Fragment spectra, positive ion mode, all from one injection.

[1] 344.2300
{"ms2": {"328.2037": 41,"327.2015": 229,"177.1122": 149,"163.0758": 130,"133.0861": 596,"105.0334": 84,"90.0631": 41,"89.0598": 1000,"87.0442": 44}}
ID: Best structure, with high confidence: heptaethylene glycol, OCCOCCOCCOCCOCCOCCOCCO (C14H30O8, [M+NH4]+). Likely class: Organooxygen compounds. Observed at 37 s.
Ranked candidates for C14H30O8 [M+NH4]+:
heptaethylene glycol, OCCOCCOCCOCCOCCOCCOCCO 95%
not listed 5%
Peak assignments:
m/z 327.2015 C14H31O8+ (NH3 lost)
m/z 177.1122 C8H17O4+
m/z 163.0758 C10H11O2+
m/z 133.0861 C6H13O3+
m/z 105.0334 C7H5O+
m/z 89.0598 C4H9O2+
m/z 87.0442 C4H7O2+

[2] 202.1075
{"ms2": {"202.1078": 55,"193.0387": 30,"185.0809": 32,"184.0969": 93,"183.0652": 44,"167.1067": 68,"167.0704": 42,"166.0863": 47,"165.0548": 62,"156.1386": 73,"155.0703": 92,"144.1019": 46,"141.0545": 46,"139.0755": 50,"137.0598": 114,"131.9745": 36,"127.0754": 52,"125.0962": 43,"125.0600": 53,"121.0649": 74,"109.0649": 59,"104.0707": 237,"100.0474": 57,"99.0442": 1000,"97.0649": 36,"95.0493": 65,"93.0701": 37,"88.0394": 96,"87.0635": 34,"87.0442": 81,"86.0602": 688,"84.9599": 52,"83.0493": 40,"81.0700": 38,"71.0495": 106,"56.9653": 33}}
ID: Composition C9H16NO4+; not identified further. Observed at 40 s.
Peak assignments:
m/z 202.1078 C9H16NO4+ precursor
m/z 184.0969 C9H14NO3+ (H2O lost)
m/z 167.0704 C9H11O3+ (H2O + NH3 lost)
m/z 166.0863 C9H12NO2+ (2 H2O lost)
m/z 155.0703 C8H11O3+ (CH5NO lost)
m/z 144.1019 C7H14NO2+ (C2H2O2 lost)
m/z 141.0545 C7H9O3+ (C2H7NO lost)
m/z 139.0755 C8H11O2+ (CH5NO2 lost)
m/z 137.0598 C8H9O2+ (CH7NO2 lost)
m/z 127.0754 C7H11O2+ (C2H5NO2 lost)
m/z 125.0962 C8H13O+ (CH3NO3 lost)
m/z 125.0600 C7H9O2+ (C2H7NO2 lost)
m/z 121.0649 C8H9O+ (CH7NO3 lost)
m/z 109.0649 C7H9O+ (C2H7NO3 lost)
m/z 104.0707 C4H10NO2+ (C5H6O2 lost)
m/z 99.0442 C5H7O2+
m/z 95.0493 C6H7O+
m/z 88.0394 C3H6NO2+
m/z 87.0442 C4H7O2+
m/z 86.0602 C4H8NO+
m/z 71.0495 C4H7O+

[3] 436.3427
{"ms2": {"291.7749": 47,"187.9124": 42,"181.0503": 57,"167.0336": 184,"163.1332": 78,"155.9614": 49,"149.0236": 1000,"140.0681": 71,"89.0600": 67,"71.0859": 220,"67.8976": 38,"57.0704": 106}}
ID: Ion C26H46NO4+, likely [M+NH4]+ of C26H42O4; structure open. Likely class: Benzene and substituted derivatives. Observed at 48 s.
Ranked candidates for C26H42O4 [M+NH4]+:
Dinonyl phthalate, CCCCCCCCCOC(=O)c1ccccc1C(=O)OCCCCCCCCC 11%
Octyl decyl phthalate, CCCCCCCCCCOC(=O)c1ccccc1C(=O)OCCCCCCCC 5%
1-O-heptyl 2-O-undecyl benzene-1,2-dicarboxylate, CCCCCCCCCCCOC(=O)c1ccccc1C(=O)OCCCCCCC 4%
bis(2-ethylheptyl) benzene-1,2-dicarboxylate, CCCCCC(CC)COC(=O)c1ccccc1C(=O)OCC(CC)CCCCC 3%
not listed 77%
Peak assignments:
m/z 181.0503 C9H9O4+
m/z 167.0336 C8H7O4+
m/z 163.1332 C8H19O3+
m/z 149.0236 C8H5O3+
m/z 71.0859 C5H11+
m/z 57.0704 C4H9+

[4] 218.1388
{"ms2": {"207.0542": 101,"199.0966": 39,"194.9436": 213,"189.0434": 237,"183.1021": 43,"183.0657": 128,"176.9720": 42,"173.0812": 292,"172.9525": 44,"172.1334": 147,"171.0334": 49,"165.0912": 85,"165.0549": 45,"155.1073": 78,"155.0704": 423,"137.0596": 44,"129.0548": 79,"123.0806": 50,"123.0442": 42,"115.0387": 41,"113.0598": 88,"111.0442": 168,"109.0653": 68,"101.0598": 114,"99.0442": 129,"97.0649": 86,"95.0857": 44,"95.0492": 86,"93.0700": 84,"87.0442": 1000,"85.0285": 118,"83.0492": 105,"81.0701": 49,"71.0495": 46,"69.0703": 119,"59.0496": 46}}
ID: Ion C10H20NO4+, likely [M+NH4]+ of C10H16O4; structure open. Observed at 57 s.
Peak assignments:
m/z 183.1021 C10H15O3+ (H2O + NH3 lost)
m/z 173.0812 C8H13O4+ (C2H7N lost)
m/z 172.1334 C9H18NO2+ (CH2O2 lost)
m/z 165.0912 C10H13O2+ (2 H2O + NH3 lost)
m/z 155.1073 C9H15O2+ (CH5NO2 lost)
m/z 155.0704 C8H11O3+ (C2H9NO lost)
m/z 137.0596 C8H9O2+ (C2H11NO2 lost)
m/z 129.0548 C6H9O3+ (C4H11NO lost)
m/z 123.0806 C8H11O+ (C2H9NO3 lost)
m/z 123.0442 C7H7O2+ (C3H13NO2 lost)
m/z 115.0387 C5H7O3+
m/z 113.0598 C6H9O2+
m/z 111.0442 C6H7O2+
m/z 109.0653 C7H9O+
m/z 101.0598 C5H9O2+
m/z 99.0442 C5H7O2+
m/z 97.0649 C6H9O+
m/z 95.0857 C7H11+
m/z 95.0492 C6H7O+
m/z 93.0700 C7H9+
m/z 87.0442 C4H7O2+
m/z 85.0285 C4H5O2+
m/z 83.0492 C5H7O+
m/z 81.0701 C6H9+
m/z 71.0495 C4H7O+
m/z 69.0703 C5H9+
m/z 59.0496 C3H7O+

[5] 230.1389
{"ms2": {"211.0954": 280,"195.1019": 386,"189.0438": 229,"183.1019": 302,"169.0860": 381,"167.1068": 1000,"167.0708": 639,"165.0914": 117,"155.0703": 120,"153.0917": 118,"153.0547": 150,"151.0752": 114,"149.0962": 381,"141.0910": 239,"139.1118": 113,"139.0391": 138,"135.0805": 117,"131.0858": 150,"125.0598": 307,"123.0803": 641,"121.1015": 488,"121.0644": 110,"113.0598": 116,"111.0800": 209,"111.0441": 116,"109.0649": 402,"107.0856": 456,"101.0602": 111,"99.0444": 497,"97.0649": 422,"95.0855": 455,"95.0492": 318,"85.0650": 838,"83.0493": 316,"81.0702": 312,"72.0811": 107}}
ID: Ion C11H20NO4+, likely [M+NH4]+ of C11H16O4; structure open. Observed at 58 s.
Peak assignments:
m/z 195.1019 C11H15O3+ (H2O + NH3 lost)
m/z 183.1019 C10H15O3+ (CH5NO lost)
m/z 169.0860 C9H13O3+ (C2H7NO lost)
m/z 167.1068 C10H15O2+ (CH5NO2 lost)
m/z 167.0708 C9H11O3+ (C2H9NO lost)
m/z 165.0914 C10H13O2+ (CH7NO2 lost)
m/z 155.0703 C8H11O3+ (C3H9NO lost)
m/z 153.0917 C9H13O2+ (C2H7NO2 lost)
m/z 153.0547 C8H9O3+ (C3H11NO lost)
m/z 151.0752 C9H11O2+ (C2H9NO2 lost)
m/z 149.0962 C10H13O+ (CH7NO3 lost)
m/z 141.0910 C8H13O2+ (C3H7NO2 lost)
m/z 139.1118 C9H15O+ (C2H5NO3 lost)
m/z 135.0805 C9H11O+ (C2H9NO3 lost)
m/z 131.0858 C10H11+ (CH9NO4 lost)
m/z 125.0598 C7H9O2+
m/z 123.0803 C8H11O+
m/z 121.1015 C9H13+
m/z 121.0644 C8H9O+
m/z 113.0598 C6H9O2+
m/z 111.0800 C7H11O+
m/z 111.0441 C6H7O2+
m/z 109.0649 C7H9O+
m/z 107.0856 C8H11+
m/z 101.0602 C5H9O2+
m/z 99.0444 C5H7O2+
m/z 97.0649 C6H9O+
m/z 95.0855 C7H11+
m/z 95.0492 C6H7O+
m/z 85.0650 C5H9O+
m/z 83.0493 C5H7O+
m/z 81.0702 C6H9+

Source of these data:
MS platform: Q Exactive
Sample metadata: extract: ethanol-water (9:1); run type: medium control; method: C18 reverse phase, positive ESI, Q Exactive
